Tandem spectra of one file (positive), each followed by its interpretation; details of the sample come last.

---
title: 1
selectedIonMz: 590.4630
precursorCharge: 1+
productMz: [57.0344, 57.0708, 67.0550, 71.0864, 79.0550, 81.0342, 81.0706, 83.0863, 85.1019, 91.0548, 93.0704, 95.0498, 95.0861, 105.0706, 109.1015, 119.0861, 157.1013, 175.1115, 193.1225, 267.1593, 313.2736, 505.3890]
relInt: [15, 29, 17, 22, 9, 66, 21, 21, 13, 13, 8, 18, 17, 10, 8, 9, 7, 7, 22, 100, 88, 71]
ann: ["C3H5O+", "C4H9+", "C5H7+", "C5H11+", "C6H7+", "C5H5O+", "C6H9+", "C6H11+", "C6H13+", "C7H7+", "C7H9+", "C6H7O+", "C7H11+", "C8H9+", "C8H13+", "C9H11+", "C12H13+", "C12H15O+", "C12H17O2+", "C15H23O4+", "C19H37O3+", "C31H53O5+ (loss of CH11NO3)"]
Assignment: Likely formula C32H60O8 ([M+NH4]+, ion C32H64NO8+). (p = 0.93). Energy setting: 27.5.

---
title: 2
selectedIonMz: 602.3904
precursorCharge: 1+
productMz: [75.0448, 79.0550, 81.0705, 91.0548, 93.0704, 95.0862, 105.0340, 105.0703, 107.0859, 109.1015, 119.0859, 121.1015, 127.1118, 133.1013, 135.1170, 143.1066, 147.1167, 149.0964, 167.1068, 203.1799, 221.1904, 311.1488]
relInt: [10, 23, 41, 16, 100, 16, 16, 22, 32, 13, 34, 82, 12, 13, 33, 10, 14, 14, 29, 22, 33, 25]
ann: ["C3H7O2+", "C6H7+", "C6H9+", "C7H7+", "C7H9+", "C7H11+", "C7H5O+", "C8H9+", "C8H11+", "C8H13+", "C9H11+", "C9H13+", "C8H15O+", "C10H13+", "C10H15+", "C8H15O2+", "C11H15+", "C10H13O+", "C10H15O2+", "C15H23+", "C15H25O+", "C16H23O6+"]
Assignment: Likely formula C31H52O10 ([M+NH4]+, ion C31H56NO10+). (p = 0.99). Energy setting: 27.5.

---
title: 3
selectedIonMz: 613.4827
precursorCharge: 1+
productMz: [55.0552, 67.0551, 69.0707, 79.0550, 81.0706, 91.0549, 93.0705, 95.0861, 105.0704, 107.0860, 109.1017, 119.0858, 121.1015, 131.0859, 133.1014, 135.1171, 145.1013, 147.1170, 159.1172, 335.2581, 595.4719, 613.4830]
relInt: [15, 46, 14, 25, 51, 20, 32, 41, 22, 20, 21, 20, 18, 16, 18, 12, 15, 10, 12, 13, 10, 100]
ann: ["C4H7+", "C5H7+", "C5H9+", "C6H7+", "C6H9+", "C7H7+", "C7H9+", "C7H11+", "C8H9+", "C8H11+", "C8H13+", "C9H11+", "C9H13+", "C10H11+", "C10H13+", "C10H15+", "C11H13+", "C11H15+", "C12H15+", "C21H35O3+", "C39H63O4+ (loss of H2O)", "C39H65O5+ precursor"]
Assignment: Likely formula C39H64O5 ([M+H]+, ion C39H65O5+). Likely class: Glycerolipids. (p = 0.98). Energy setting: 27.5.

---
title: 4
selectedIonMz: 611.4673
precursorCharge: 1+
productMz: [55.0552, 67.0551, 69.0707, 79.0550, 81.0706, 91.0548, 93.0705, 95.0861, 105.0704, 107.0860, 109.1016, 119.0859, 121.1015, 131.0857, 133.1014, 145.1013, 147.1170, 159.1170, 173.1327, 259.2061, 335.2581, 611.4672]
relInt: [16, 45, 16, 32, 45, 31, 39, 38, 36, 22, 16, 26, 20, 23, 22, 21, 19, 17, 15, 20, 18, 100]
ann: ["C4H7+", "C5H7+", "C5H9+", "C6H7+", "C6H9+", "C7H7+", "C7H9+", "C7H11+", "C8H9+", "C8H11+", "C8H13+", "C9H11+", "C9H13+", "C10H11+", "C10H13+", "C11H13+", "C11H15+", "C12H15+", "C13H17+", "C18H27O+", "C21H35O3+", "C39H63O5+ precursor"]
Assignment: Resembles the [M+H]+ spectrum of DG 36:6 (m/z 613.4827); the precursor differs by -H2. Formula C39H62O5, [M+H]+. Reads as two fewer hydrogens (one more ring or double bond). The scaffold is a hypothesis. Energy setting: 27.5.

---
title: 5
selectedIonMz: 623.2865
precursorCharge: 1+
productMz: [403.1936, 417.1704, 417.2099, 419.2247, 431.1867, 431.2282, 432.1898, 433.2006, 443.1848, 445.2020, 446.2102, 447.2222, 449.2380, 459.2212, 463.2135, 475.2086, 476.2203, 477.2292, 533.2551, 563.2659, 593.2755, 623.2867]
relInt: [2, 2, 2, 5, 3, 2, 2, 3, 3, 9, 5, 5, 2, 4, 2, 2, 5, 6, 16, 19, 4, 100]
ann: ["C27H23N4+", null, null, "C28H27N4+", null, "C22H31N4O5+", "C34H24+•", null, null, null, null, "C31H29NO2+•", null, "C32H29NO2+•", null, null, null, "C30H29N4O2+", "C33H33N4O3+ (loss of C3H6O3)", "C34H35N4O4+ (loss of C2H4O2)", "C35H37N4O5+ (loss of CH2O)", "C36H39N4O6+ precursor"]
Assignment: Likely formula C36H38N4O6 ([M+H]+, ion C36H39N4O6+). Likely class: Tetrapyrroles and derivatives. (p = 0.93). Energy setting: 27.5.

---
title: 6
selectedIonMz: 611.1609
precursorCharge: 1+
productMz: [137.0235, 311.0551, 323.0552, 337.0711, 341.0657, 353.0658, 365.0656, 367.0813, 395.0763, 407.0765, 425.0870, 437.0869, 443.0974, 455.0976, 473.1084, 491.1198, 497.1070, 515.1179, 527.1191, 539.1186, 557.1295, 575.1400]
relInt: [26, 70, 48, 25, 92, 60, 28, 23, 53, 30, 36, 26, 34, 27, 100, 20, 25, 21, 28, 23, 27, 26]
ann: ["C7H5O3+", "C17H11O6+", "C18H11O6+", "C19H13O6+", "C18H13O7+", "C19H13O7+", null, "C20H15O7+", null, null, null, null, "C22H19O10+", null, "C23H21O11+", "C23H23O12+", "C25H21O11+", "C25H23O12+ (loss of C2H8O4)", "C26H23O12+ (loss of CH8O4)", "C27H23O12+ (loss of H8O4)", "C27H25O13+ (loss of 3 H2O)", "C27H27O14+ (loss of 2 H2O)"]
Assignment: The ion is C27H31O16+. (p = 1.00). Energy setting: 27.5.

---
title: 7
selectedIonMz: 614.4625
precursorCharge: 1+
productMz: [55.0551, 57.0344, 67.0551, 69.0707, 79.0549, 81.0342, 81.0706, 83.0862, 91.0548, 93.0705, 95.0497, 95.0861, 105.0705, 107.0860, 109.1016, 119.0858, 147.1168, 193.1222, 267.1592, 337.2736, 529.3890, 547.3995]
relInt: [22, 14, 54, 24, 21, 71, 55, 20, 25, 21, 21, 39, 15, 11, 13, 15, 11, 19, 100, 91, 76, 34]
ann: ["C4H7+", "C3H5O+", "C5H7+", "C5H9+", "C6H7+", "C5H5O+", "C6H9+", "C6H11+", "C7H7+", "C7H9+", "C6H7O+", "C7H11+", "C8H9+", "C8H11+", "C8H13+", "C9H11+", "C11H15+", "C12H17O2+", "C15H23O4+", "C21H37O3+", "C33H53O5+ (loss of CH11NO3)", "C33H55O6+ (loss of CH9NO2)"]
Assignment: Likely formula C34H60O8 ([M+NH4]+, ion C34H64NO8+). (p = 0.98). Energy setting: 27.5.

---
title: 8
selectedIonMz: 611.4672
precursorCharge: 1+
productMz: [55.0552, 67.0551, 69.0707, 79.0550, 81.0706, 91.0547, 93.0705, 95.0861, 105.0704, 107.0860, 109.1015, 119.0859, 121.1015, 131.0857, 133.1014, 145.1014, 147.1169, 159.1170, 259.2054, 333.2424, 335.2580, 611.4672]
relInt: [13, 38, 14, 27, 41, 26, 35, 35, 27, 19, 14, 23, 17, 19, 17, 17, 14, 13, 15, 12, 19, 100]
ann: ["C4H7+", "C5H7+", "C5H9+", "C6H7+", "C6H9+", "C7H7+", "C7H9+", "C7H11+", "C8H9+", "C8H11+", "C8H13+", "C9H11+", "C9H13+", "C10H11+", "C10H13+", "C11H13+", "C11H15+", "C12H15+", "C18H27O+", "C21H33O3+", "C21H35O3+", "C39H63O5+ precursor"]
Assignment: Level 3: related to DG 36:6, with -H2 (-2.0157 Da). That gives C39H62O5 ([M+H]+). Most simply two fewer hydrogens (one more ring or double bond), position undetermined. The formula is firmer than the structure. Energy setting: 27.5.

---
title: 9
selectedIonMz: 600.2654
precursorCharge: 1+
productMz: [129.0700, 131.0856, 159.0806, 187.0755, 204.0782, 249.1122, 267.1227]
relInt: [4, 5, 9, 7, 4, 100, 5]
ann: ["C10H9+", "C10H11+", "C11H11O+", "C12H11O2+", null, "C14H17O4+", "C14H19O5+"]
Assignment: Likely formula C28H38O13 ([M+NH4]+, ion C28H42NO13+). Likely class: Lignan glycosides. (p = 1.00). Energy setting: 27.5.
Ranked candidates for C28H38O13 [M+NH4]+: Lyoniresinol 9'-glucoside, COc1cc(C2c3c(cc(OC)c(O)c3OC)CC(CO)C2COC2OC(CO)C(O)C(O)C2O)cc(OC)c1O 0.26; Lyoniresinol 9-glucoside, COc1cc(C2c3c(cc(OC)c(O)c3OC)CC(COC3OC(CO)C(O)C(O)C3O)C2CO)cc(OC)c1O 0.07; none of these 0.67

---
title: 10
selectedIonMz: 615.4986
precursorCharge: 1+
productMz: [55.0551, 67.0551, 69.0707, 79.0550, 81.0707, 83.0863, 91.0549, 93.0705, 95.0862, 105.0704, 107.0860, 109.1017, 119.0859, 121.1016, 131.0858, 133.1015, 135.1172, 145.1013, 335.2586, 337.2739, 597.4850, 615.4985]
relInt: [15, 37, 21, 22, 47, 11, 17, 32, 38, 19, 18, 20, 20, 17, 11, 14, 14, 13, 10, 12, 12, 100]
ann: ["C4H7+", "C5H7+", "C5H9+", "C6H7+", "C6H9+", "C6H11+", "C7H7+", "C7H9+", "C7H11+", "C8H9+", "C8H11+", "C8H13+", "C9H11+", "C9H13+", "C10H11+", "C10H13+", "C10H15+", "C11H13+", "C21H35O3+", "C21H37O3+", null, "C39H67O5+ precursor"]
Assignment: Likely formula C39H66O5 ([M+H]+, ion C39H67O5+). (p = 0.96). Energy setting: 27.5.

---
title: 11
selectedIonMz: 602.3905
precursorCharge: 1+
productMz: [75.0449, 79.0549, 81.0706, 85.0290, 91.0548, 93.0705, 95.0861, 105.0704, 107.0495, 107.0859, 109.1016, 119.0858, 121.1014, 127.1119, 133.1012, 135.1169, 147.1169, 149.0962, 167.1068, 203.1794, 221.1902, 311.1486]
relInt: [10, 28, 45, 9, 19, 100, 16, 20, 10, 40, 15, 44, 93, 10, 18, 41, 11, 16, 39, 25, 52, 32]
ann: ["C3H7O2+", "C6H7+", "C6H9+", "C4H5O2+", "C7H7+", "C7H9+", "C7H11+", "C8H9+", "C7H7O+", "C8H11+", "C8H13+", "C9H11+", "C9H13+", "C8H15O+", "C10H13+", "C10H15+", "C11H15+", "C10H13O+", "C10H15O2+", "C15H23+", "C15H25O+", "C16H23O6+"]
Assignment: Likely formula C31H52O10 ([M+NH4]+, ion C31H56NO10+). (p = 0.99). Energy setting: 27.5.

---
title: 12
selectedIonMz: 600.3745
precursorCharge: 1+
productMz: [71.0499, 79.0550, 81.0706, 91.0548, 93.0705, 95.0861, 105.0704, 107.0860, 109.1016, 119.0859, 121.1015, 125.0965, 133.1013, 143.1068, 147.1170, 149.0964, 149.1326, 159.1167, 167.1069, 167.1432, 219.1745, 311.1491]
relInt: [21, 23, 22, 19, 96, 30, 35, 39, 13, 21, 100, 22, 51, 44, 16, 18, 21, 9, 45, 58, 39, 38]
ann: ["C4H7O+", "C6H7+", "C6H9+", "C7H7+", "C7H9+", "C7H11+", "C8H9+", "C8H11+", "C8H13+", "C9H11+", "C9H13+", "C8H13O+", "C10H13+", "C8H15O2+", "C11H15+", "C10H13O+", "C11H17+", "C12H15+", "C10H15O2+", "C11H19O+", "C15H23O+", "C16H23O6+"]
Assignment: Likely formula C31H50O10 ([M+NH4]+, ion C31H54NO10+). (p = 0.99). Energy setting: 27.5.

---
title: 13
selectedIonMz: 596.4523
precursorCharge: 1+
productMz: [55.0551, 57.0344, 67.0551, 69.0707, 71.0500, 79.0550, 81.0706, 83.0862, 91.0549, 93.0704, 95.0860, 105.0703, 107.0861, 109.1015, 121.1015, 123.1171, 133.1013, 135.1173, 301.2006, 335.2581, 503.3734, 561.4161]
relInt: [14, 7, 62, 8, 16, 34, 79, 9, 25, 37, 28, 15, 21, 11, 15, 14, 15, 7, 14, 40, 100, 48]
ann: ["C4H7+", "C3H5O+", "C5H7+", "C5H9+", "C4H7O+", "C6H7+", "C6H9+", "C6H11+", "C7H7+", "C7H9+", "C7H11+", "C8H9+", "C8H11+", "C8H13+", "C9H13+", "C9H15+", "C10H13+", "C10H15+", "C16H29O5+", "C21H35O3+", "C31H51O5+ (loss of C3H11NO2)", "C34H57O6+ (loss of H2O + NH3)"]
Assignment: Likely formula C34H58O7 ([M+NH4]+, ion C34H62NO7+). (p = 0.91). Energy setting: 27.5.

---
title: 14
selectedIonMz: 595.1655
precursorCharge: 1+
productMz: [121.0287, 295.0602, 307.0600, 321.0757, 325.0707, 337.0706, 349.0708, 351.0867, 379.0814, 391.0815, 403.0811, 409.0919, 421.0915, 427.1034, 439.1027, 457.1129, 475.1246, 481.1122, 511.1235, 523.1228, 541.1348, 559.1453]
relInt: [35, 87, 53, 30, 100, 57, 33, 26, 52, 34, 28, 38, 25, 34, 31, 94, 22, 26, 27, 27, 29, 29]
ann: ["C7H5O2+", "C17H11O5+", "C18H11O5+", "C19H13O5+", "C18H13O6+", "C19H13O6+", null, "C20H15O6+", null, null, null, null, null, "C22H19O9+", null, "C23H21O10+", "C23H23O11+", "C25H21O10+", "C26H23O11+ (loss of CH8O4)", "C27H23O11+ (loss of H8O4)", "C27H25O12+ (loss of 3 H2O)", "C27H27O13+ (loss of 2 H2O)"]
Assignment: C27H30O15, seen as [M+H]+. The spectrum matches Vicenin 2, O=c1cc(-c2ccc(O)cc2)oc2c(C3OC(CO)C(O)C(O)C3O)c(O)c(C3OC(CO)C(O)C(O)C3O)c(O)c12 (MSI level 2). Ambiguous: 5,7-dihydroxy-3-(4-hydroxyphenyl)-6,8-bis[3,4,5-trihydroxy-6-(hydroxymethyl)oxan-2-yl]chromen-4-one (O=c1c(-c2ccc(O)cc2)coc2c(C3OC(CO)C(O)C(O)C3O)c(O)c(C3OC(CO)C(O)C(O)C3O)c(O)c12) fits too. Energy setting: 27.5.

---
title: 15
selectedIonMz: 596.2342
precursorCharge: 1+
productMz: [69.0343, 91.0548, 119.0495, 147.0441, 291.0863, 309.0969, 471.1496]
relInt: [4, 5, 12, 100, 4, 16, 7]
ann: ["C4H5O+", "C7H7+", "C8H7O+", "C9H7O2+", "C15H15O6+", "C15H17O7+", "C21H27O12+"]
Assignment: Likely formula C28H34O13 ([M+NH4]+, ion C28H38NO13+). (p = 0.99). Energy setting: 27.5.

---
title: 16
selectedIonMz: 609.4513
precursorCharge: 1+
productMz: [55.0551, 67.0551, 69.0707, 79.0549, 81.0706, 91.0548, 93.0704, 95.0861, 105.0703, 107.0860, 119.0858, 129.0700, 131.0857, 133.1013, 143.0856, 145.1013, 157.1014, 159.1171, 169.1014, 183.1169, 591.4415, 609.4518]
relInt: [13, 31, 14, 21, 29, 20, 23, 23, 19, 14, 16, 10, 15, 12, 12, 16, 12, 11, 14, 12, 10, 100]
ann: ["C4H7+", "C5H7+", "C5H9+", "C6H7+", "C6H9+", "C7H7+", "C7H9+", "C7H11+", "C8H9+", "C8H11+", "C9H11+", "C10H9+", "C10H11+", "C10H13+", "C11H11+", "C11H13+", "C12H13+", "C12H15+", "C13H13+", "C14H15+", null, "C39H61O5+ precursor"]
Assignment: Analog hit: DG 36:6 | [M+H]+ | delta -4.0313 | -H4. That gives C39H60O5 ([M+H]+). The formula is firmer than the structure. Energy setting: 27.5.

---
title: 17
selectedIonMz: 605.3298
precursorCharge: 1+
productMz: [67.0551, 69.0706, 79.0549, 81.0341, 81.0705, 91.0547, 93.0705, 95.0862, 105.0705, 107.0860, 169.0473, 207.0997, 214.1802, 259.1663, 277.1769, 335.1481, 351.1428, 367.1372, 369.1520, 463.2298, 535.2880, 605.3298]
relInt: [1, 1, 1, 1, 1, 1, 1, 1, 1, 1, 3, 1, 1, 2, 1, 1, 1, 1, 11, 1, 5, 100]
ann: ["C5H7+", "C5H9+", "C6H7+", "C5H5O+", "C6H9+", "C7H7+", "C7H9+", "C7H11+", "C8H9+", "C8H11+", "C6H10NaO4+", "C10H16NaO3+", null, "C15H24NaO2+", "C15H26NaO3+", null, "C16H24NaO7+", "C16H24NaO8+", "C16H26NaO8+", "C23H36NaO8+", "C27H44NaO9+ (loss of C4H6O)", "C31H50NaO10+ precursor"]
Assignment: Likely formula C31H50O10 ([M+Na]+, ion C31H50NaO10+). (p = 0.99). Energy setting: 27.5.

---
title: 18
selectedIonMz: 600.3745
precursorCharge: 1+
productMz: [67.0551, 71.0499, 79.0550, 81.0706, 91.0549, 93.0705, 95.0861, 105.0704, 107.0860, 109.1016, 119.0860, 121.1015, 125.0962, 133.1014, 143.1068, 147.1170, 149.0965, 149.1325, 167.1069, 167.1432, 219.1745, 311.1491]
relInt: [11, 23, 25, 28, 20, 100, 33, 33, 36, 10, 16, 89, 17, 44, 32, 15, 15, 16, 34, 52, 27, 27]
ann: ["C5H7+", "C4H7O+", "C6H7+", "C6H9+", "C7H7+", "C7H9+", "C7H11+", "C8H9+", "C8H11+", "C8H13+", "C9H11+", "C9H13+", "C8H13O+", "C10H13+", "C8H15O2+", "C11H15+", "C10H13O+", "C11H17+", "C10H15O2+", "C11H19O+", "C15H23O+", "C16H23O6+"]
Assignment: Likely formula C31H50O10 ([M+NH4]+, ion C31H54NO10+). (p = 0.99). Energy setting: 27.5.

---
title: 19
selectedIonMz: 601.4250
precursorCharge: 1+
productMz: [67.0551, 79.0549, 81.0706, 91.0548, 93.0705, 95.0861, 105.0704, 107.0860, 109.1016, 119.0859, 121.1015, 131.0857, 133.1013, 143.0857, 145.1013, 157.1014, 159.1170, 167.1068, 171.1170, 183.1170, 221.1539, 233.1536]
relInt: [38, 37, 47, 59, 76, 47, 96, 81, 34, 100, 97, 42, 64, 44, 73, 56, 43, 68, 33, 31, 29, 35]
ann: ["C5H7+", "C6H7+", "C6H9+", "C7H7+", "C7H9+", "C7H11+", "C8H9+", "C8H11+", "C8H13+", "C9H11+", "C9H13+", "C10H11+", "C10H13+", "C11H11+", "C11H13+", "C12H13+", "C12H15+", "C10H15O2+", "C13H15+", "C14H15+", "C14H21O2+", "C15H21O2+"]
Assignment: The ion is C40H57O4+. (p = 0.99). Energy setting: 27.5.

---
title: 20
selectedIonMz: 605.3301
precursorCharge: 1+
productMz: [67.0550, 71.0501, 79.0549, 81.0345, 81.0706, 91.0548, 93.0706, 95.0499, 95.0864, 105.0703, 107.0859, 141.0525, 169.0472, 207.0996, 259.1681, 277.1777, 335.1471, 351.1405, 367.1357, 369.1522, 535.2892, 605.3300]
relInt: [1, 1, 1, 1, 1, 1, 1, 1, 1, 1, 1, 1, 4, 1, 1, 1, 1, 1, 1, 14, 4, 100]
ann: ["C5H7+", "C4H7O+", "C6H7+", null, "C6H9+", "C7H7+", null, null, "C7H11+", "C8H9+", null, "C5H10NaO3+", "C6H10NaO4+", "C10H16NaO3+", "C15H24NaO2+", "C15H26NaO3+", "C16H24NaO6+", "C16H24NaO7+", "C16H24NaO8+", "C16H26NaO8+", null, "C31H50NaO10+ precursor"]
Assignment: Likely formula C31H50O10 ([M+Na]+, ion C31H50NaO10+). (p = 0.99). Energy setting: 27.5.

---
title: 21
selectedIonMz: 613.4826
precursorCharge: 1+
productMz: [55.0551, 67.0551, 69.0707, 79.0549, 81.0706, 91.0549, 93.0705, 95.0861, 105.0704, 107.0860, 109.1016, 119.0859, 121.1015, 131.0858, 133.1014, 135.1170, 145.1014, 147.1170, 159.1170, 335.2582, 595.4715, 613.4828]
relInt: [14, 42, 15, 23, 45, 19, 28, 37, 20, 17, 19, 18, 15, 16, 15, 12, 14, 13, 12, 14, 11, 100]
ann: ["C4H7+", "C5H7+", "C5H9+", "C6H7+", "C6H9+", "C7H7+", "C7H9+", "C7H11+", "C8H9+", "C8H11+", "C8H13+", "C9H11+", "C9H13+", "C10H11+", "C10H13+", "C10H15+", "C11H13+", "C11H15+", "C12H15+", "C21H35O3+", "C39H63O4+ (loss of H2O)", "C39H65O5+ precursor"]
Assignment: Likely formula C39H64O5 ([M+H]+, ion C39H65O5+). Likely class: Glycerolipids. (p = 0.98). Energy setting: 27.5.

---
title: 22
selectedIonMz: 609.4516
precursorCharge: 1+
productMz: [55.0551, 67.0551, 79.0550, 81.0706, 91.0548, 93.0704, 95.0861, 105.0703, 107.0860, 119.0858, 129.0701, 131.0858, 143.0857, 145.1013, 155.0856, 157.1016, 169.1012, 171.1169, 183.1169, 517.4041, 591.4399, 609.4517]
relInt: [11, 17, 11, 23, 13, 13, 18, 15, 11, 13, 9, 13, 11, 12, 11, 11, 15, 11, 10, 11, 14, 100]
ann: ["C4H7+", "C5H7+", "C6H7+", "C6H9+", "C7H7+", "C7H9+", "C7H11+", "C8H9+", "C8H11+", "C9H11+", "C10H9+", "C10H11+", "C11H11+", "C11H13+", "C12H11+", "C12H13+", "C13H13+", "C13H15+", "C14H15+", null, null, "C39H61O5+ precursor"]
Assignment: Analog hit: DG 36:6 | [M+H]+ | delta -4.0313 | -H4. That gives C39H60O5 ([M+H]+). The formula is firmer than the structure. Energy setting: 27.5.

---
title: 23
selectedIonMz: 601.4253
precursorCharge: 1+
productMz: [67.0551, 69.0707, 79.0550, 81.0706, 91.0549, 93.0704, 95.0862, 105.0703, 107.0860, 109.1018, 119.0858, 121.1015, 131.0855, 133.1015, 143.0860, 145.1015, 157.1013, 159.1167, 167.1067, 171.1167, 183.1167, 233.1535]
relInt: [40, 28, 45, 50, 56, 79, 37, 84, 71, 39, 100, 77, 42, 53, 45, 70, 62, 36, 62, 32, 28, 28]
ann: ["C5H7+", "C5H9+", "C6H7+", "C6H9+", "C7H7+", "C7H9+", "C7H11+", "C8H9+", "C8H11+", "C8H13+", "C9H11+", "C9H13+", "C10H11+", "C10H13+", "C11H11+", "C11H13+", "C12H13+", "C12H15+", "C10H15O2+", "C13H15+", "C14H15+", "C15H21O2+"]
Assignment: The ion is C40H57O4+. (p = 0.99). Energy setting: 27.5.

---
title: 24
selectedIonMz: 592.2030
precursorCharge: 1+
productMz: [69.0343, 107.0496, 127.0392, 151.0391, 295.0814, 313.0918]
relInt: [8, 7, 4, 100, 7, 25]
ann: ["C4H5O+", "C7H7O+", null, "C8H7O3+", "C14H15O7+", "C14H17O8+"]
Assignment: Likely formula C28H30O13 ([M+NH4]+, ion C28H34NO13+). (p = 0.98). Energy setting: 27.5.

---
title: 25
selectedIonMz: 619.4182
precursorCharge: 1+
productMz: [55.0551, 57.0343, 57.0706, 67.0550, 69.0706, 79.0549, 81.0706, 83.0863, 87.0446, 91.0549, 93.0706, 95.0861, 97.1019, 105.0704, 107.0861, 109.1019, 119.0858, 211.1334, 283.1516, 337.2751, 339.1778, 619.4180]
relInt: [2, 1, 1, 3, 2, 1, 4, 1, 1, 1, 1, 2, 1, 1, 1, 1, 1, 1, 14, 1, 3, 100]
ann: ["C4H7+", "C3H5O+", "C4H9+", "C5H7+", "C5H9+", "C6H7+", "C6H9+", "C6H11+", "C4H7O2+", "C7H7+", "C7H9+", "C7H11+", "C7H13+", "C8H9+", "C8H11+", "C8H13+", "C9H11+", "C12H19O3+", "C13H24NaO5+", "C21H37O3+", "C16H28NaO6+", "C34H60NaO8+ precursor"]
Assignment: Likely formula C34H60O8 ([M+Na]+, ion C34H60NaO8+). (p = 0.92). Energy setting: 27.5.

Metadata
Species named by the depositors: Salix chienii
MS platform: Q Exactive
Project: Reference metabolome of Salix chienii, several tissues, redundant spectra removed
